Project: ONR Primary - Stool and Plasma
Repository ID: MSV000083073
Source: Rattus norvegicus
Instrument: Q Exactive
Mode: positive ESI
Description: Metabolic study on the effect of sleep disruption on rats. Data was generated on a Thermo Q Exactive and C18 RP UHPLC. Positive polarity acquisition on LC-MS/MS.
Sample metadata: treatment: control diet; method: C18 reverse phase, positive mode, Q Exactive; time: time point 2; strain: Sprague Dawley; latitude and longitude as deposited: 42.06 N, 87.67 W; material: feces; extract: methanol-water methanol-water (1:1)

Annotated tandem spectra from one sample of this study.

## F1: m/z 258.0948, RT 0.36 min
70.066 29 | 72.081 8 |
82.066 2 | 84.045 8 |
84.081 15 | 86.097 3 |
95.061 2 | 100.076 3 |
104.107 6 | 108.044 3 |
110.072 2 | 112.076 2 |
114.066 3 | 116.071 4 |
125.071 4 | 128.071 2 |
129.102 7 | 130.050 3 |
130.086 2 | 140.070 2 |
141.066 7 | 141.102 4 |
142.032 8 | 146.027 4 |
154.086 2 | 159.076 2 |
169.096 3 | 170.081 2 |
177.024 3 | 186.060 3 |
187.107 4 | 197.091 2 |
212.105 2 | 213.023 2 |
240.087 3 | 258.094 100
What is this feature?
Composition C9H17NNaO6+; not identified further. This ion alone may not settle the call.
Peak formulas, by exact mass: m/z 258.094 precursor | m/z 170.081 C8H12NO3+ loss of CH5NaO3 | m/z 154.086 C8H12NO2+ | m/z 140.070 C7H10NO2+ | m/z 130.086 C6H12NO2+ | m/z 130.050 C5H8NO3+ | m/z 128.071 C6H10NO2+ | m/z 116.071 C5H10NO2+ | m/z 112.076 C6H10NO+ | m/z 108.044 C6H6NO+ | m/z 104.107 C5H14NO+ | m/z 100.076 C5H10NO+ | m/z 86.097 C5H12N+ | m/z 84.081 C5H10N+ | m/z 84.045 C4H6NO+ | m/z 82.066 C5H8N+ | m/z 72.081 C4H10N+ | m/z 70.066 C4H8N+

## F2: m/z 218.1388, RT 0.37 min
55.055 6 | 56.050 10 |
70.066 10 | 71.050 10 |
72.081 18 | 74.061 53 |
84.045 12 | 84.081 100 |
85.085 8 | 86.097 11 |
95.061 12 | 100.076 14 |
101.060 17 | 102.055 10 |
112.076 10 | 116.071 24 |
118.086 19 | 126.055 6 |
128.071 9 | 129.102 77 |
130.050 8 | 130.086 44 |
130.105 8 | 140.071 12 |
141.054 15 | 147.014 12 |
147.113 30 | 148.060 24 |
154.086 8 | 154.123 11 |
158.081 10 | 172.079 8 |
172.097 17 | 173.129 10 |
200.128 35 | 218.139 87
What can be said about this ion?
Composition C10H20NO4+; not identified further. Likely class: Carboxylic acids and derivatives.
Peak formulas, by exact mass: m/z 218.139 precursor | m/z 200.128 C10H18NO3+ loss of H2O | m/z 172.097 C8H14NO3+ loss of C2H6O | m/z 158.081 C7H12NO3+ loss of C3H8O | m/z 154.123 C9H16NO+ loss of CH2O2 + H2O | m/z 154.086 C8H12NO2+ loss of C2H8O2 | m/z 148.060 C5H10NO4+ loss of C5H10 | m/z 141.054 C7H9O3+ loss of C3H11NO | m/z 140.071 C7H10NO2+ loss of C3H10O2 | m/z 130.086 C6H12NO2+ loss of C4H8O2 | m/z 130.050 C5H8NO3+ loss of C5H12O | m/z 128.071 C6H10NO2+ loss of C4H10O2 | m/z 118.086 C5H12NO2+ | m/z 116.071 C5H10NO2+ | m/z 112.076 C6H10NO+ | m/z 102.055 C4H8NO2+ | m/z 101.060 C5H9O2+ | m/z 100.076 C5H10NO+ | m/z 86.097 C5H12N+ | m/z 84.081 C5H10N+ | m/z 84.045 C4H6NO+ | m/z 74.061 C3H8NO+ | m/z 72.081 C4H10N+ | m/z 71.050 C4H7O+ | m/z 70.066 C4H8N+ | m/z 56.050 C3H6N+ | m/z 55.055 C4H7+

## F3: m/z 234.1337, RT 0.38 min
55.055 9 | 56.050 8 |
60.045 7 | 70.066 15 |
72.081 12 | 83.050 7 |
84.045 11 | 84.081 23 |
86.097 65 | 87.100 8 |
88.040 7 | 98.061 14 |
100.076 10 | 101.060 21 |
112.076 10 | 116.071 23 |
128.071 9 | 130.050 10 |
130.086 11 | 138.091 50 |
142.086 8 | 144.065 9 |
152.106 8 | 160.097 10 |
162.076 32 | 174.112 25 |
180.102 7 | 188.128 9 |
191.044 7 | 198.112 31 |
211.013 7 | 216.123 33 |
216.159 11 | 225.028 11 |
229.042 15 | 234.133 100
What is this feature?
Likely formula C10H19NO5 ([M+H]+, ion C10H20NO5+).
Peak formulas, by exact mass: m/z 234.133 precursor | m/z 216.123 C10H18NO4+ loss of H2O | m/z 198.112 C10H16NO3+ loss of 2 H2O | m/z 188.128 C9H18NO3+ loss of CH2O2 | m/z 180.102 C10H14NO2+ loss of 3 H2O | m/z 174.112 C8H16NO3+ loss of C2H4O2 | m/z 162.076 C6H12NO4+ loss of C4H8O | m/z 160.097 C7H14NO3+ loss of C3H6O2 | m/z 152.106 C9H14NO+ loss of CH6O4 | m/z 144.065 C6H10NO3+ loss of C4H10O2 | m/z 142.086 C7H12NO2+ loss of C3H8O3 | m/z 138.091 C8H12NO+ loss of C2H8O4 | m/z 130.086 C6H12NO2+ | m/z 130.050 C5H8NO3+ | m/z 128.071 C6H10NO2+ | m/z 116.071 C5H10NO2+ | m/z 112.076 C6H10NO+ | m/z 101.060 C5H9O2+ | m/z 100.076 C5H10NO+ | m/z 98.061 C5H8NO+ | m/z 88.040 C3H6NO2+ | m/z 86.097 C5H12N+ | m/z 84.081 C5H10N+ | m/z 84.045 C4H6NO+ | m/z 83.050 C5H7O+ | m/z 72.081 C4H10N+ | m/z 70.066 C4H8N+ | m/z 60.045 C2H6NO+ | m/z 56.050 C3H6N+ | m/z 55.055 C4H7+

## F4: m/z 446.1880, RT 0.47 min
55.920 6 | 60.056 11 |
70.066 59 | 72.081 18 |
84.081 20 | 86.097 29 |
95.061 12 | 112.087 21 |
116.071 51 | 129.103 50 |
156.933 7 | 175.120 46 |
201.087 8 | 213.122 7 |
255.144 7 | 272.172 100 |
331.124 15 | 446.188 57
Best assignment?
Likely formula C17H27N5O9 ([M+H]+, ion C17H28N5O9+). Likely class: Carboxylic acids and derivatives.
Peak formulas, by exact mass: m/z 446.188 precursor | m/z 331.124 C12H19N4O7+ | m/z 272.172 C11H22N5O3+ | m/z 255.144 C10H23O7+ | m/z 201.087 C8H13N2O4+ | m/z 175.120 C6H15N4O2+ | m/z 129.103 C6H13N2O+ | m/z 116.071 C5H10NO2+ | m/z 112.087 C5H10N3+ | m/z 95.061 C5H7N2+ | m/z 86.097 C5H12N+ | m/z 84.081 C5H10N+ | m/z 72.081 C4H10N+ | m/z 70.066 C4H8N+

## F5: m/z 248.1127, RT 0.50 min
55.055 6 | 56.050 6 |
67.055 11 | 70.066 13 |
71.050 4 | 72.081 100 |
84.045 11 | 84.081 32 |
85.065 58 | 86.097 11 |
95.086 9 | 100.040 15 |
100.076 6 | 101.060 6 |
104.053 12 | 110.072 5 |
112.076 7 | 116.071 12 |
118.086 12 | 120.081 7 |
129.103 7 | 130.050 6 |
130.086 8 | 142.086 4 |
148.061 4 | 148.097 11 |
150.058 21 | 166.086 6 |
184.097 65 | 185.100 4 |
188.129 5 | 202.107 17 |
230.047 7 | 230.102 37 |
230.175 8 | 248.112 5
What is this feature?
Likely formula C10H17NO6 ([M+H]+, ion C10H18NO6+). Likely class: Carboxylic acids and derivatives.
Peak formulas, by exact mass: m/z 248.112 precursor | m/z 230.102 C10H16NO5+ loss of H2O | m/z 202.107 C9H16NO4+ loss of CH2O2 | m/z 184.097 C9H14NO3+ loss of CH2O2 + H2O | m/z 166.086 C9H12NO2+ loss of CH6O4 | m/z 148.097 C6H14NO3+ | m/z 148.061 C5H10NO4+ | m/z 130.086 C6H12NO2+ | m/z 130.050 C5H8NO3+ | m/z 120.081 C8H10N+ | m/z 118.086 C5H12NO2+ | m/z 116.071 C5H10NO2+ | m/z 112.076 C6H10NO+ | m/z 101.060 C5H9O2+ | m/z 100.076 C5H10NO+ | m/z 100.040 C4H6NO2+ | m/z 95.086 C7H11+ | m/z 86.097 C5H12N+ | m/z 85.065 C5H9O+ | m/z 84.081 C5H10N+ | m/z 84.045 C4H6NO+ | m/z 72.081 C4H10N+ | m/z 70.066 C4H8N+ | m/z 67.055 C5H7+ | m/z 56.050 C3H6N+ | m/z 55.055 C4H7+

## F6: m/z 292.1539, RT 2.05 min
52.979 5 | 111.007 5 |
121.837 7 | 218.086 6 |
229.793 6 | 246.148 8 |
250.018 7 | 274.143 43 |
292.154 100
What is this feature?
Composition C16H22NO4+; not identified further.
Peak formulas, by exact mass: m/z 292.154 precursor | m/z 274.143 C16H20NO3+ loss of H2O | m/z 246.148 C15H20NO2+ loss of CH2O2
Possible structures for C16H21NO4 [M+H]+ (probability): CCC1C2OC(=O)CC2C2CCN3C(=O)CCC(=O)C1C23 12% | none of these 88%

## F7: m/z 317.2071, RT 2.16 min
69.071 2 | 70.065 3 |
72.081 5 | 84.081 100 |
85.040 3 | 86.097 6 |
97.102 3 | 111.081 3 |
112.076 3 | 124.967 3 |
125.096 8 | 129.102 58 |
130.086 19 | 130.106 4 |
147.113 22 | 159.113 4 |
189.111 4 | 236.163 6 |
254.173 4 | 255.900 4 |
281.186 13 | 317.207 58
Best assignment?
Likely formula C15H28N2O5 ([M+H]+, ion C15H29N2O5+). Likely class: Carboxylic acids and derivatives.
Peak formulas, by exact mass: m/z 317.207 precursor | m/z 281.186 C15H25N2O3+ loss of 2 H2O | m/z 189.111 C9H17O4+ | m/z 147.113 C6H15N2O2+ | m/z 130.086 C6H12NO2+ | m/z 129.102 C6H13N2O+ | m/z 125.096 C8H13O+ | m/z 86.097 C5H12N+ | m/z 84.081 C5H10N+ | m/z 72.081 C4H10N+
Possible structures for C15H28N2O5 [M+H]+ (probability): 9-[[(1S)-5-amino-1-carboxypentyl]amino]-9-oxononanoic acid, NCCCCC(NC(=O)CCCCCCCC(=O)O)C(=O)O (in silico) 17% | 9-[[(5S)-5-amino-5-carboxypentyl]amino]-9-oxononanoic acid, NC(CCCCNC(=O)CCCCCCCC(=O)O)C(=O)O 11% | none of these 72%

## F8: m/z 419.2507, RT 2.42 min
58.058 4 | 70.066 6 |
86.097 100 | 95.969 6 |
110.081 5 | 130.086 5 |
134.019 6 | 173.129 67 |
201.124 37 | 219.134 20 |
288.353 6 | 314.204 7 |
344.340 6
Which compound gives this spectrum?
Likely formula C18H34N4O7 ([M+H]+, ion C18H35N4O7+). Likely class: Polypeptides.
Peak formulas, by exact mass: m/z 219.134 C9H19N2O4+ | m/z 201.124 C9H17N2O3+ | m/z 173.129 C8H17N2O2+ | m/z 130.086 C6H12NO2+ | m/z 86.097 C5H12N+ | m/z 70.066 C4H8N+

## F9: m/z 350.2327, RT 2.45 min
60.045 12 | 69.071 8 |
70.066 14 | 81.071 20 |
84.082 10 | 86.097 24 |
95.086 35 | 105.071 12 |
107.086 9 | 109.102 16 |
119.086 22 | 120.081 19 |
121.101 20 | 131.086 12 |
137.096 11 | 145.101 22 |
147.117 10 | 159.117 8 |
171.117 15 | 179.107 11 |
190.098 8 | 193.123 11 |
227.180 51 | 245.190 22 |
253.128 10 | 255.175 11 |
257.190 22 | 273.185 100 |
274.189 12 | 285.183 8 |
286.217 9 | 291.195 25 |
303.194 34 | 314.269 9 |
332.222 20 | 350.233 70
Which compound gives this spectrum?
Composition C20H32NO4+; not identified further.
Peak formulas, by exact mass: m/z 350.233 precursor | m/z 332.222 C20H30NO3+ loss of H2O | m/z 291.195 C18H27O3+ loss of C2H5NO | m/z 286.217 C19H28NO+ loss of CH2O2 + H2O | m/z 273.185 C18H25O2+ loss of C2H7NO2 | m/z 257.190 C18H25O+ loss of C2H7NO3 | m/z 255.175 C18H23O+ loss of C2H9NO3 | m/z 245.190 C17H25O+ | m/z 227.180 C17H23+ | m/z 193.123 C12H17O2+ | m/z 179.107 C11H15O2+ | m/z 171.117 C13H15+ | m/z 159.117 C12H15+ | m/z 147.117 C11H15+ | m/z 145.101 C11H13+ | m/z 137.096 C9H13O+ | m/z 131.086 C10H11+ | m/z 121.101 C9H13+ | m/z 120.081 C8H10N+ | m/z 119.086 C9H11+ | m/z 109.102 C8H13+ | m/z 107.086 C8H11+ | m/z 105.071 C8H9+ | m/z 95.086 C7H11+ | m/z 86.097 C5H12N+ | m/z 84.082 C5H10N+ | m/z 81.071 C6H9+ | m/z 70.066 C4H8N+ | m/z 69.071 C5H9+ | m/z 60.045 C2H6NO+
Possible structures for C20H31NO4 [M+H]+ (probability): CC12CCC3C(CCC4C(C)(C(=O)O)CCC(O)C34C)(CC1=NO)C2 5% | CC1(C(=O)O)CCCC2(C)C3CCC4(CO)CC3(CCC12)CC4=NO 5% | CC12CC3(CCC4C(C)(C(=O)O)CCCC4(C)C3CC1O)CC(=O)N2 5% | CC12CCC3C4(C)CCCC(C)(C(=O)O)C4CC(O)C3(CC(=O)N1)C2 4% | none of these 81%

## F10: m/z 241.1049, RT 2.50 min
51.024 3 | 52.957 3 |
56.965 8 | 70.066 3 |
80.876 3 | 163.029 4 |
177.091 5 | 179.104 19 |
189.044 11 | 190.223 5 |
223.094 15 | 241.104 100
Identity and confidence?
Unassigned.

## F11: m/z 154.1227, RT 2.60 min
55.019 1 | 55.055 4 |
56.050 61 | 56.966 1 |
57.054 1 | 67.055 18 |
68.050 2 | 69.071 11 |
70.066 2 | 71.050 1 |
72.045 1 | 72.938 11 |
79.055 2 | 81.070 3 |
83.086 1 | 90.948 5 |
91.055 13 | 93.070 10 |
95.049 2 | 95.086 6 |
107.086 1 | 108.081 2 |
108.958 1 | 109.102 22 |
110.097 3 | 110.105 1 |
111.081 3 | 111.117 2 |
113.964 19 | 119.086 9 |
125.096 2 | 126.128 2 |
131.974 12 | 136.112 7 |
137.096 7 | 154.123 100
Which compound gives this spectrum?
Composition C9H16NO+; not identified further.
Peak formulas, by exact mass: m/z 154.123 precursor | m/z 137.096 C9H13O+ loss of NH3 | m/z 136.112 C9H14N+ loss of H2O | m/z 119.086 C9H11+ loss of H2O + NH3 | m/z 111.081 C7H11O+ loss of C2H5N | m/z 110.097 C7H12N+ loss of C2H4O | m/z 109.102 C8H13+ loss of CH3NO | m/z 95.086 C7H11+ loss of C2H5NO | m/z 93.070 C7H9+ loss of C2H7NO | m/z 91.055 C7H7+ loss of C2H9NO | m/z 81.070 C6H9+ loss of C3H7NO | m/z 69.071 C5H9+ loss of C4H7NO | m/z 67.055 C5H7+ loss of C4H9NO | m/z 56.050 C3H6N+ loss of C6H10O | m/z 55.055 C4H7+ loss of C5H9NO
Possible structures for C9H17NO2 [M+H-H2O]+ (probability): gabapentin, NCC1(CC(=O)O)CCCCC1 10% | 9-iminononanoic acid, N=CCCCCCCCC(=O)O 4% | none of these 86%

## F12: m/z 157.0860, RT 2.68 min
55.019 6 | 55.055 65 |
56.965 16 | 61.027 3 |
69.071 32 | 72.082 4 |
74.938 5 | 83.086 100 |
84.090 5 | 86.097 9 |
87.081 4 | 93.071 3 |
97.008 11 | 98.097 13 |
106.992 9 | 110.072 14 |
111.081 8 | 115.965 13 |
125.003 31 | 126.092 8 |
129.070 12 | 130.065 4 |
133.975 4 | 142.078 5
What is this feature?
Composition C8H13O3+; not identified further.
Peak formulas, by exact mass: m/z 111.081 C7H11O+ loss of CH2O2 | m/z 83.086 C6H11+ loss of C2H2O3 | m/z 69.071 C5H9+ loss of C3H4O3 | m/z 55.055 C4H7+ | m/z 55.019 C3H3O+
Possible structures (probability): Suberic acid, O=C(O)CCCCCCC(=O)O as [M+H-H2O]+ 19% | 3,3,5-trimethyloxane-2,6-dione, CC1CC(C)(C)C(=O)OC1=O as [M+H]+ 8% | 3-ethyl-3-methyloxane-2,6-dione, CCC1(C)CCC(=O)OC1=O as [M+H]+ 7% | 3,3-dimethyloxepane-2,7-dione, CC1(C)CCCC(=O)OC1=O as [M+H]+ 6% | none of these 60%

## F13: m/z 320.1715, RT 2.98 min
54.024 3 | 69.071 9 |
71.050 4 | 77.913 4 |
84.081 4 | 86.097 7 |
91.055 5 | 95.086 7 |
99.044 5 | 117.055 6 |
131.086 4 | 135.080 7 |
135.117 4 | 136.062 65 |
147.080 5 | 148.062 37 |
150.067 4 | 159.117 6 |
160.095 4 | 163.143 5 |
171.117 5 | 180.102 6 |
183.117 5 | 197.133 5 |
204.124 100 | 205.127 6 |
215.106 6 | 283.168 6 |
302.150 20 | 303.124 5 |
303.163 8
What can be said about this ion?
Likely formula C15H21N5O3 ([M+H]+, ion C15H22N5O3+).
Peak formulas, by exact mass: m/z 204.124 C10H14N5+ | m/z 180.102 C10H14NO2+ | m/z 159.117 C12H15+ | m/z 148.062 C6H6N5+ | m/z 147.080 C10H11O+ | m/z 136.062 C5H6N5+ | m/z 135.080 C9H11O+ | m/z 131.086 C10H11+ | m/z 117.055 C5H9O3+ | m/z 99.044 C5H7O2+ | m/z 95.086 C7H11+ | m/z 91.055 C7H7+ | m/z 86.097 C5H12N+ | m/z 84.081 C5H10N+ | m/z 71.050 C4H7O+ | m/z 69.071 C5H9+
Possible structures for C15H21N5O3 [M+H]+ (probability): CC(C)=CCNc1ncnc2c1ncn2C1CC(O)C(CO)O1 28% | 5  -Deoxy-deoxyzeatin riboside, CC(C)=CCNc1ncnc2c1ncn2C1OC(C)C(O)C1O 3% | none of these 69%

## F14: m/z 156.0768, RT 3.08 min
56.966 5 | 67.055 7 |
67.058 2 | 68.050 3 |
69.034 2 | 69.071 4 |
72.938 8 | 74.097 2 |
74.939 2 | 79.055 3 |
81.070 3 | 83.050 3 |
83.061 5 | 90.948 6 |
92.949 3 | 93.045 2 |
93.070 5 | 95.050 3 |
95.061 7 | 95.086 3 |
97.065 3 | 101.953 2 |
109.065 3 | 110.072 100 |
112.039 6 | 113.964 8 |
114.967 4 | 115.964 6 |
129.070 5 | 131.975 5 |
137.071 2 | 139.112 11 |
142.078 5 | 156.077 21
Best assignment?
Likely formula C6H9N3O2 ([M+H]+, ion C6H10N3O2+).
Peak formulas, by exact mass: m/z 156.077 precursor | m/z 112.039 C5H6NO2+ loss of CH4N2 | m/z 110.072 C5H8N3+ loss of CH2O2 | m/z 95.061 C5H7N2+ loss of CH3NO2 | m/z 83.061 C4H7N2+ loss of C2H3NO2 | m/z 67.055 C5H7+ loss of CH3N3O2
Possible structures for C6H9N3O2 [M+H]+ (probability): histidine, NC(Cc1c[nH]cn1)C(=O)O 35% | 3-Imidazolyl-alanine, NC(Cc1ncc[nH]1)C(=O)O 4% | none of these 61%

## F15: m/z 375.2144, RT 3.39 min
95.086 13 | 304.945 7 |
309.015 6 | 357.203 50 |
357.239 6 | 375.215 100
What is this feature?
Composition C20H32NaO5+; not identified further.
Peak formulas, by exact mass: m/z 375.215 precursor | m/z 357.203 C20H30NaO4+ loss of H2O | m/z 95.086 C7H11+
Possible structures for C20H32O5 [M+Na]+ (probability): PGI2, CCCCCC(O)C=CC1C(O)CC2OC(=CCCCC(=O)O)CC21 30% | Prostaglandin E2, CCCCCC(O)C=CC1C(O)CC(=O)C1CC=CCCCC(=O)O 5% | none of these 65%

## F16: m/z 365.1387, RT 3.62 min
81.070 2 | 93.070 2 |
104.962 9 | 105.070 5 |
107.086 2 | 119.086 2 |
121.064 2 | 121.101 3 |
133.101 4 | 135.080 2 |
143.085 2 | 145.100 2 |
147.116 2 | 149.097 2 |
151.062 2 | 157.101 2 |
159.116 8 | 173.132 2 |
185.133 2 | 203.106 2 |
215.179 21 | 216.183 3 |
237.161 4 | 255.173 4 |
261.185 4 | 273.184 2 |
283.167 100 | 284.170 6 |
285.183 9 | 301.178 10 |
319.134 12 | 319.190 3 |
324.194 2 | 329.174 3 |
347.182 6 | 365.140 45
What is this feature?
Likely formula C17H26O5S ([M+Na]+, ion C17H26NaO5S+).
Peak formulas, by exact mass: m/z 365.140 precursor | m/z 319.134 C16H24NaO3S+ loss of CH2O2 | m/z 301.178 C17H26NaO3+ loss of O2S | m/z 285.183 C17H26NaO2+ loss of SO3 | m/z 283.167 C17H24NaO2+ loss of H2O3S | m/z 215.179 C16H23+ | m/z 159.116 C12H15+ | m/z 133.101 C10H13+ | m/z 105.070 C8H9+ | m/z 104.962 H2NaO3S+

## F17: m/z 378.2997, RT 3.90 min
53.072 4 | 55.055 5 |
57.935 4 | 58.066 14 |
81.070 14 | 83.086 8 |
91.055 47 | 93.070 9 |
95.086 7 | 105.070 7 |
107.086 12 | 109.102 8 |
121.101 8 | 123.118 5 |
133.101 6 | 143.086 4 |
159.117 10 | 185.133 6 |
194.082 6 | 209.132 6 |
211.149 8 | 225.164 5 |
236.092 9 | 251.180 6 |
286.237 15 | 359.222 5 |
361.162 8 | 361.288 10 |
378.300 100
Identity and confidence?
Composition C23H40NO3+; not identified further.
Peak formulas, by exact mass: m/z 378.300 precursor | m/z 286.237 C16H32NO3+ loss of C7H8 | m/z 194.082 C10H12NO3+ | m/z 185.133 C14H17+ | m/z 159.117 C12H15+ | m/z 143.086 C11H11+ | m/z 133.101 C10H13+ | m/z 123.118 C9H15+ | m/z 121.101 C9H13+ | m/z 109.102 C8H13+ | m/z 107.086 C8H11+ | m/z 105.070 C8H9+ | m/z 95.086 C7H11+ | m/z 93.070 C7H9+ | m/z 91.055 C7H7+ | m/z 83.086 C6H11+ | m/z 81.070 C6H9+ | m/z 58.066 C3H8N+ | m/z 55.055 C4H7+

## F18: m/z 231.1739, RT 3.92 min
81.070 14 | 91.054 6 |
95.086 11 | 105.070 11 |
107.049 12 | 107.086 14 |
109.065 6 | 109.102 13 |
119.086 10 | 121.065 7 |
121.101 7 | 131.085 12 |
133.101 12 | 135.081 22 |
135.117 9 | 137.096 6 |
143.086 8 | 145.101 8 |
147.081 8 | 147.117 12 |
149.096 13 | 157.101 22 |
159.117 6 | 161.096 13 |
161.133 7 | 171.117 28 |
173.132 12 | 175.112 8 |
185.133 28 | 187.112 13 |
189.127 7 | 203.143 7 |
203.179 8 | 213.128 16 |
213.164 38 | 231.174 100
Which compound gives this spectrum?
Composition C16H23O+; not identified further.
Peak formulas, by exact mass: m/z 231.174 precursor | m/z 213.164 C16H21+ loss of H2O | m/z 203.179 C15H23+ loss of CO | m/z 203.143 C14H19O+ loss of C2H4 | m/z 189.127 C13H17O+ loss of C3H6 | m/z 187.112 C13H15O+ loss of C3H8 | m/z 185.133 C14H17+ loss of C2H6O | m/z 175.112 C12H15O+ loss of C4H8 | m/z 173.132 C13H17+ loss of C3H6O | m/z 171.117 C13H15+ loss of C3H8O | m/z 161.133 C12H17+ loss of C4H6O | m/z 161.096 C11H13O+ loss of C5H10 | m/z 159.117 C12H15+ loss of C4H8O | m/z 157.101 C12H13+ loss of C4H10O | m/z 149.096 C10H13O+ loss of C6H10 | m/z 147.117 C11H15+ loss of C5H8O | m/z 147.081 C10H11O+ loss of C6H12 | m/z 145.101 C11H13+ loss of C5H10O | m/z 143.086 C11H11+ loss of C5H12O | m/z 137.096 C9H13O+ loss of C7H10 | m/z 135.117 C10H15+ loss of C6H8O | m/z 135.081 C9H11O+ loss of C7H12 | m/z 133.101 C10H13+ loss of C6H10O | m/z 131.085 C10H11+ | m/z 121.101 C9H13+ | m/z 121.065 C8H9O+ | m/z 119.086 C9H11+ | m/z 109.102 C8H13+ | m/z 109.065 C7H9O+ | m/z 107.086 C8H11+ | m/z 107.049 C7H7O+ | m/z 105.070 C8H9+ | m/z 95.086 C7H11+ | m/z 91.054 C7H7+ | m/z 81.070 C6H9+
